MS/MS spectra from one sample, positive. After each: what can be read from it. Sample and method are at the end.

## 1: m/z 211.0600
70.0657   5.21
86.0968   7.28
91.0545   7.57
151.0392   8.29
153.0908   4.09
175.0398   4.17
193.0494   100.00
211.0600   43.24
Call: Tentative: 2,4-diacetylphloroglucinol (C10H10O5, [M+H]+), CC(=O)c1c(O)cc(O)c(C(C)=O)c1O, or a close isomer. (Organic oxygen compounds / Organooxygen compounds). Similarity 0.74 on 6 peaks. Elutes at 5.2 min.
Peak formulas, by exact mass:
91.0545: C7H7+
151.0392: C8H7O3+
175.0398: C10H7O3+
193.0494: C10H9O4+
211.0600: C10H11O5+ (precursor)

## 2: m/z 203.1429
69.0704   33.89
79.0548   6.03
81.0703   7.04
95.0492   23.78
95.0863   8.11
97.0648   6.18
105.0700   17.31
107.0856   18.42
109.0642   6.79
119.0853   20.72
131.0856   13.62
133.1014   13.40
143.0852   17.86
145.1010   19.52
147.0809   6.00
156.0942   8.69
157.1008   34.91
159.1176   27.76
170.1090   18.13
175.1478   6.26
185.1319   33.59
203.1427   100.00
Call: Ion formula C14H19O+; adduct and structure open. Elutes at 5.1 min.
Peak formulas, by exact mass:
69.0704: C5H9+
79.0548: C6H7+
81.0703: C6H9+
95.0492: C6H7O+
95.0863: C7H11+
97.0648: C6H9O+
105.0700: C8H9+
107.0856: C8H11+
109.0642: C7H9O+
119.0853: C9H11+
131.0856: C10H11+
133.1014: C10H13+
143.0852: C11H11+
145.1010: C11H13+
147.0809: C10H11O+
156.0942: C12H12+•
157.1008: C12H13+
159.1176: C12H15+
170.1090: C13H14+•
175.1478: C13H19+
185.1319: C14H17+
203.1427: C14H19O+ (precursor)

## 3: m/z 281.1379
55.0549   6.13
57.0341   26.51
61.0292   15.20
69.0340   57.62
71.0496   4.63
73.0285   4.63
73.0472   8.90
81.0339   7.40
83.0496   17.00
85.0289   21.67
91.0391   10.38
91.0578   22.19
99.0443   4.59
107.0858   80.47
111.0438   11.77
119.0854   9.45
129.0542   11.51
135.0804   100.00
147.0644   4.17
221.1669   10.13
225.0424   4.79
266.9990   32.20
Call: Ion formula C15H21O5+; adduct and structure open. Elutes at 4.8 min.
Peak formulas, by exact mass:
55.0549: C4H7+
57.0341: C3H5O+
61.0292: C2H5O2+
69.0340: C4H5O+
71.0496: C4H7O+
73.0285: C3H5O2+
81.0339: C5H5O+
83.0496: C5H7O+
85.0289: C4H5O2+
91.0391: C3H7O3+
99.0443: C5H7O2+
107.0858: C8H11+
111.0438: C6H7O2+
119.0854: C9H11+
129.0542: C6H9O3+
135.0804: C9H11O+
147.0644: C6H11O4+
Structure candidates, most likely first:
0.08 Cc1ccc(C2OC(CO)C(O)C(C(O)CO)O2)cc1C as [M+H-H2O]+
0.04 Cc1ccc(C2OCC3OCC(O)C(O)C3O2)cc1C as [M+H]+ (in silico)
0.88 other

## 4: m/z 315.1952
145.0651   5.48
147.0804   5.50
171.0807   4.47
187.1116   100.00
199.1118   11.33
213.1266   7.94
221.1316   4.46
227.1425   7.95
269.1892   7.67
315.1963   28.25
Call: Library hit: 1,4a-dimethyl-9-oxo-7-propan-2-yl-3,4,10,10a-tetrahydro-2H-phenanthrene-1-carboxylic acid; C20H26O3; [M+H]+; CC(C)c1ccc2c(c1)C(=O)CC1C(C)(C(=O)O)CCCC21C. Class: Lipids and lipid-like molecules > Prenol lipids. Elutes at 5.3 min.
Peak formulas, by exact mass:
145.0651: C10H9O+
147.0804: C10H11O+
171.0807: C12H11O+
187.1116: C13H15O+
199.1118: C14H15O+
213.1266: C15H17O+
227.1425: C16H19O+
269.1892: C19H25O+
315.1963: C20H27O3+ (precursor)

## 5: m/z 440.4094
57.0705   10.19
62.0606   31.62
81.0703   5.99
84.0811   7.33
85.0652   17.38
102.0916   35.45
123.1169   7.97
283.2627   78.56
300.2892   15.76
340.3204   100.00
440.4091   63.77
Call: Likely formula C27H53NO3 ([M+H]+, ion C27H54NO3+). Likely class: Fatty Acyls. Elutes at 5.2 min.
Peak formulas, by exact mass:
57.0705: C4H9+
62.0606: C2H8NO+
81.0703: C6H9+
84.0811: C5H10N+
85.0652: C5H9O+
102.0916: C5H12NO+
123.1169: C9H15+
283.2627: C18H35O2+
300.2892: C18H38NO2+
340.3204: C21H42NO2+
440.4091: C27H54NO3+ (precursor)
Structure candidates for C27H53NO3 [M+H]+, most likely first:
0.20 CCCCCCCCCCCCCCCC(=O)OCCN1C(C)(C)CC(O)CC1(C)C (in silico)
0.80 other

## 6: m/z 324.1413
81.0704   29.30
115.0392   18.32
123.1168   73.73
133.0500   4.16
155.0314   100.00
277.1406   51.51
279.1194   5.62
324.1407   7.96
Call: Likely formula C14H23NO6 ([M+Na]+, ion C14H23NNaO6+). Likely class: Fatty Acyls. Elutes at 4.9 min.
Peak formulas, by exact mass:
81.0704: C6H9+
115.0392: C5H7O3+
123.1168: C9H15+
133.0500: C5H9O4+
155.0314: C5H8NaO4+
324.1407: C14H23NNaO6+ (precursor)

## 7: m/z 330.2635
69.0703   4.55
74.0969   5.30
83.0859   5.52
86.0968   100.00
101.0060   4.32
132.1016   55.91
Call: Ion formula C18H36NO4+; adduct and structure open. Likely class: Carboxylic acids and derivatives. Elutes at 5.2 min.
Peak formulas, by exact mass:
69.0703: C5H9+
74.0969: C4H12N+
83.0859: C6H11+
86.0968: C5H12N+
132.1016: C6H14NO2+

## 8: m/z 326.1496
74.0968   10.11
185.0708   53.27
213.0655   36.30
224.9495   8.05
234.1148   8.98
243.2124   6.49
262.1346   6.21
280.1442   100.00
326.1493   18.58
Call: Likely formula C18H19N3O3 ([M+H]+, ion C18H20N3O3+). Elutes at 5.0 min.
Peak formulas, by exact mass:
74.0968: C4H12N+
185.0708: C11H9N2O+
213.0655: C12H9N2O2+
262.1346: C17H16N3+
280.1442: C17H18N3O+
326.1493: C18H20N3O3+ (precursor)
Structure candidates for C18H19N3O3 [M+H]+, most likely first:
0.05 CCC(C)C(NC(=O)c1cc2c(cn1)[nH]c1ccccc12)C(=O)O
0.04 CC(C)CC(NC(=O)c1nccc2c1[nH]c1ccccc12)C(=O)O (in silico)
0.03 CC(C)CC(NC(=O)c1cc2c(cn1)[nH]c1ccccc12)C(=O)O
0.88 other

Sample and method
The study covers: Pseudomonas fluorescens CHA0, Pseudomonas donghuensis, Pseudomonas chlororaphis
Acquired on: Q Exactive HF
Preparation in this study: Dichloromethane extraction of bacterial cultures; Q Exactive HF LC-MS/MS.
Sample metadata: extract: dichloromethane
Project: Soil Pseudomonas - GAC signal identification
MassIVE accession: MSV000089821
